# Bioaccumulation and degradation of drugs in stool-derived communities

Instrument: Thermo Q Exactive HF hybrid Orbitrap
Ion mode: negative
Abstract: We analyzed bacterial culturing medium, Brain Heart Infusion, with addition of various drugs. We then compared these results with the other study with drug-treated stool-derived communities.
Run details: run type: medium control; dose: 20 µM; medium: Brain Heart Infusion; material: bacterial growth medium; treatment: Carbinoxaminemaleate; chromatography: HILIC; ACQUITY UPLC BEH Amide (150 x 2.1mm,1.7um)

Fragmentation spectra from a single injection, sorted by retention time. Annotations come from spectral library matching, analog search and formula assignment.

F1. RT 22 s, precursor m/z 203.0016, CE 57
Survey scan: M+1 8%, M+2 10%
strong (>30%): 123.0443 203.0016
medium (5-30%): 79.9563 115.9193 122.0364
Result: C7H7O5S-; most likely C7H8O5S as [M-H]-. No structure assigned. Likely class: Organic sulfuric acids and derivatives. (p = 1.00).
Possible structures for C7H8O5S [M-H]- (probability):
- (2-hydroxy-6-methylphenyl) hydrogen sulfate, Cc1cccc(O)c1OS(=O)(=O)O, p=0.09
- (2-hydroxy-3-methylphenyl) hydrogen sulfate, Cc1cccc(OS(=O)(=O)O)c1O, p=0.07
- Cc1ccc(OS(=O)(=O)O)c(O)c1, p=0.06
- 2-Hydroxy-5-methylphenyl hydrogen sulfate, Cc1ccc(O)c(OS(=O)(=O)O)c1, p=0.04
- none of these, p=0.74

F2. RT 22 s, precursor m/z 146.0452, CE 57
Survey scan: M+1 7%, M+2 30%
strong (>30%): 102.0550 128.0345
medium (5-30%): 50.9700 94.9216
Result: C5H9NO4, seen as [M-H]-; assigned to glutamic acid, NC(CCC(=O)O)C(=O)O. Likely class: Carboxylic acids and derivatives. (p = 0.92).
Possible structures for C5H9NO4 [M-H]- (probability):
- glutamic acid, NC(CCC(=O)O)C(=O)O, p=0.92
- none of these, p=0.08

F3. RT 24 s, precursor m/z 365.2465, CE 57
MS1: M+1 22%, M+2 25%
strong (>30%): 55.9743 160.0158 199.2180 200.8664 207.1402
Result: Unknown.

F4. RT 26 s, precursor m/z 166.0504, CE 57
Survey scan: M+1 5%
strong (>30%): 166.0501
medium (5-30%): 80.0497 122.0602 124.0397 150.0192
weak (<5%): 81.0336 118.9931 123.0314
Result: C8H8NO3-; most likely C8H9NO3 as [M-H]-. No structure assigned. (p = 0.98)

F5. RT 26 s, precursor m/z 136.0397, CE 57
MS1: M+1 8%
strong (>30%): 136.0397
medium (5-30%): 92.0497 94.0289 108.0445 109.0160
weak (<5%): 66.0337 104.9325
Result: C7H6NO2-; most likely C7H7NO2 as [M-H]-. No structure assigned. (p = 0.82)

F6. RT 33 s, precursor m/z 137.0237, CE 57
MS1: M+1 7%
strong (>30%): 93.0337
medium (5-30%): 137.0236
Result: C7H5O3-; most likely C7H6O3 as [M-H]-. No structure assigned. (p = 0.98).
Possible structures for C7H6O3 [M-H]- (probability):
- Salicylic acid, O=C(O)c1ccccc1O, p=0.36
- 4-Hydroxybenzoic acid, O=C(O)c1ccc(O)cc1, p=0.10
- 3-(furan-3-yl)prop-2-enoic acid, O=C(O)C=Cc1ccoc1, p=0.06
- none of these, p=0.48

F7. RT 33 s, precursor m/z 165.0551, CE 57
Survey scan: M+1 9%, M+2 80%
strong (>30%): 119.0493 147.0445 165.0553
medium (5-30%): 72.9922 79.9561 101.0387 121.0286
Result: Composition C9H9O3-; not identified further. (p = 1.00)

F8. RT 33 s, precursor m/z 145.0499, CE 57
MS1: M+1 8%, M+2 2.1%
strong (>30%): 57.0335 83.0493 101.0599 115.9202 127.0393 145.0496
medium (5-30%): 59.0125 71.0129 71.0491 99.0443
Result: Composition C6H9O4-; not identified further. (p = 0.99)

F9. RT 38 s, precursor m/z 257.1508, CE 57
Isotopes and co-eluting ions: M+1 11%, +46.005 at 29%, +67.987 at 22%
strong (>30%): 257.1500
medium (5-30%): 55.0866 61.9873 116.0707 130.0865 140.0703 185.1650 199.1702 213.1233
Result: Composition C12H21N2O4-; not identified further. Likely class: Carboxylic acids and derivatives. (p = 0.99)

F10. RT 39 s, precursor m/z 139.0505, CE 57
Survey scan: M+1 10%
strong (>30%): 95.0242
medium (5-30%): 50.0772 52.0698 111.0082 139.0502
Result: C6H7N2O2-; most likely C6H8N2O2 as [M-H]-. No structure assigned. (p = 0.90)

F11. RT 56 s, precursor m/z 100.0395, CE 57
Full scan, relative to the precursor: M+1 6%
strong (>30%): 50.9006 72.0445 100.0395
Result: Composition C4H6NO2-; not identified further. May be an in-source fragment. (p = 0.93)

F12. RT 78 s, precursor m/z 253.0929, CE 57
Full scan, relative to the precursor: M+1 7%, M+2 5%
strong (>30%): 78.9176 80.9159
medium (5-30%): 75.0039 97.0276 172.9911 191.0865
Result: Unassigned.

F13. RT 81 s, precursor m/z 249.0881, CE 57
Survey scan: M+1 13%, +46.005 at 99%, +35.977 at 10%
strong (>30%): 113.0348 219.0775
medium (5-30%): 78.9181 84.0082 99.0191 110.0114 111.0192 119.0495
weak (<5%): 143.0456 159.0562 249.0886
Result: Composition C12H13N2O4-; not identified further. Likely class: Carboxylic acids and derivatives. (p = 0.99)

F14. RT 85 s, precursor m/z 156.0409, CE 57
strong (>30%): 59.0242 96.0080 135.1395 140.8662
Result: Composition C5H6N3O3-; not identified further. (p = 0.91)

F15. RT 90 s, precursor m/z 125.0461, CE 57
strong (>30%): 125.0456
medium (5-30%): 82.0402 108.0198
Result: C4H5N4O-; most likely C4H6N4O as [M-H]-. No structure assigned. (p = 0.98).
Possible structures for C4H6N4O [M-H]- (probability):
- 5-Aminoimidazole-4-carboxamide, NC(=O)c1nc[nH]c1N, p=0.22
- none of these, p=0.78

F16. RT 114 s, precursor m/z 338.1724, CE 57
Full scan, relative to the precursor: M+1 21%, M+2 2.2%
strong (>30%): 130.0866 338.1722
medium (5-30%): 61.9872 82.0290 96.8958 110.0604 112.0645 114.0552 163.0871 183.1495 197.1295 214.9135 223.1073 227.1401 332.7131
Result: Composition C16H24N3O5-; not identified further. (p = 0.94)

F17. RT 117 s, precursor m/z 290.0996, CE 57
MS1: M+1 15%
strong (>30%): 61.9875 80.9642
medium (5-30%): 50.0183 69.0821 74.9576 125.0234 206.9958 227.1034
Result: Unassigned.

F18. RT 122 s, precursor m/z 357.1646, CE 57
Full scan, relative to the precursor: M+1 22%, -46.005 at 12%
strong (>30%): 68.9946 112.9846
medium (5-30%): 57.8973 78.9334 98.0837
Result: Composition C14H24F3N2O5-; not identified further. Another ion of the same compound would help confirm this. (p = 0.98)

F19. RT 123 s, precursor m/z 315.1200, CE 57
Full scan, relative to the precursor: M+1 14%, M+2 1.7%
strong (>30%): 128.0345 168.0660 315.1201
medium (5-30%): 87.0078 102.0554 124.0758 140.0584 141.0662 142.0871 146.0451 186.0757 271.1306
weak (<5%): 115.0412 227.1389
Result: Composition C13H19N2O7-; not identified further. Likely class: Carboxylic acids and derivatives. (p = 1.00)

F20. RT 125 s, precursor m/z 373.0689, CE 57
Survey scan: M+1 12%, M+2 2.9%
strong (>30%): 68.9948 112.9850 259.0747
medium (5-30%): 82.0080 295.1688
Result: Composition C12H16F3N2O6S-; not identified further. Likely class: Carboxylic acids and derivatives. Another ion of the same compound would help confirm this. (p = 0.98)

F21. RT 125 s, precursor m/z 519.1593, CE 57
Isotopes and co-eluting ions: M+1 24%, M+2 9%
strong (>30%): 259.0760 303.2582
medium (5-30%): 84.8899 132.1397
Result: Composition C20H31N4O8S2-; not identified further. Likely class: Carboxylic acids and derivatives. Another ion of the same compound would help confirm this. (p = 0.96)

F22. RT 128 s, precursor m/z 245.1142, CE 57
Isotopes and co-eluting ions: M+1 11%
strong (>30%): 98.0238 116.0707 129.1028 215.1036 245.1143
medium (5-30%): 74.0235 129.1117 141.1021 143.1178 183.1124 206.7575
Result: C10H17N2O5-; most likely C10H18N2O5 as [M-H]-. No structure assigned. Likely class: Carboxylic acids and derivatives. (p = 0.98).
Possible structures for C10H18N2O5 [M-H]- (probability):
- CC(=O)NC(CO)C(=O)NC(C(=O)O)C(C)C (in silico), p=0.17
- none of these, p=0.83

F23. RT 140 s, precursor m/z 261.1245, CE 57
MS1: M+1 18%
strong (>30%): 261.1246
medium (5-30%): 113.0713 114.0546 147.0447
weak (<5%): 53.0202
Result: Composition C14H17N2O3-; not identified further. Likely class: Carboxylic acids and derivatives. (p = 0.99)

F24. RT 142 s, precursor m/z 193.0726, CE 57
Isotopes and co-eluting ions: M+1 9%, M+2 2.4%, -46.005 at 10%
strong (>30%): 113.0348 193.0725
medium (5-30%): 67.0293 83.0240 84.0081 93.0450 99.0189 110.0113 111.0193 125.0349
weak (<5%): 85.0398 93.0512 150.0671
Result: Composition C8H9N4O2-; not identified further. Likely class: Carboxylic acids and derivatives. (p = 1.00)

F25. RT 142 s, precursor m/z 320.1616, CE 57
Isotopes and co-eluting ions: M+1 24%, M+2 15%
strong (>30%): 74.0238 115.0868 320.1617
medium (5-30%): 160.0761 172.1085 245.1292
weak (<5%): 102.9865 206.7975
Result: Composition C16H22N3O4-; not identified further. Likely class: Polypeptides. (p = 1.00)

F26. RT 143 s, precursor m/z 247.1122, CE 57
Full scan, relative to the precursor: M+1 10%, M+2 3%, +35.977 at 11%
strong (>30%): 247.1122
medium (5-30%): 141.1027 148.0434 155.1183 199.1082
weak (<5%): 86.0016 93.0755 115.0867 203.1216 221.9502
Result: Composition C10H19N2O3S-; not identified further. Likely class: Carboxylic acids and derivatives. (p = 1.00)

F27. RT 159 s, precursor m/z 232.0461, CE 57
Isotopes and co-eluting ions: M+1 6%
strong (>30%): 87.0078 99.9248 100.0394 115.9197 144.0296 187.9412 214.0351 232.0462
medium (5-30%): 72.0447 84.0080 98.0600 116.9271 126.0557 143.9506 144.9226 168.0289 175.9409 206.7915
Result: C8H10NO7-; most likely C8H11NO7 as [M-H]-. No structure assigned. (p = 0.98)

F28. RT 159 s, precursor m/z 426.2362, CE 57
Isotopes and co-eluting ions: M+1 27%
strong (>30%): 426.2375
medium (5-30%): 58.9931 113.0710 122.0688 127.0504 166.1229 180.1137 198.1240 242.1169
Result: Unknown.

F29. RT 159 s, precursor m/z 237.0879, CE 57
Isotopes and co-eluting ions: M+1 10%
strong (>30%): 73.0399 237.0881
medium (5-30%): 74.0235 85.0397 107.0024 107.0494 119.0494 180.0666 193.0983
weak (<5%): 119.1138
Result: [M-H]- of Gly-Tyr (C11H14N2O4); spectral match. NCC(O)=NC(Cc1ccc(O)cc1)C(=O)O. Compound class: Organic acids and derivatives / Carboxylic acids and derivatives.

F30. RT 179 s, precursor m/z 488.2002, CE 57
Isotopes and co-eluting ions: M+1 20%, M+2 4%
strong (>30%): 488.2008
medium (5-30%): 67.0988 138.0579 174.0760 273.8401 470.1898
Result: Ion C29H31NO4P-; neutral C29H32NO4P, RDBE 15; structure open.

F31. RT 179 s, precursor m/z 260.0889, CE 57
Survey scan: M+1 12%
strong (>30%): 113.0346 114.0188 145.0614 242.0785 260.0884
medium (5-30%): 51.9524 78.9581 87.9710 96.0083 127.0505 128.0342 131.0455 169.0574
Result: Composition C9H14N3O6-; not identified further. (p = 1.00)

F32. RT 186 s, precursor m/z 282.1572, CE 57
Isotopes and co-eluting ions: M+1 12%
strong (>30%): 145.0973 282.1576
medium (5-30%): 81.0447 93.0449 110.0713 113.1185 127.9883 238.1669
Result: C12H20N5O3-; most likely C12H21N5O3 as [M-H]-. No structure assigned. (p = 0.97).
Possible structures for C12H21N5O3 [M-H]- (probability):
- Histidinyl-Lysine, NCCCCC(NC(=O)C(N)Cc1c[nH]cn1)C(=O)O, p=0.18
- lysylhistidine, NCCCCC(N)C(=O)NC(Cc1cnc[nH]1)C(=O)O, p=0.04
- none of these, p=0.78
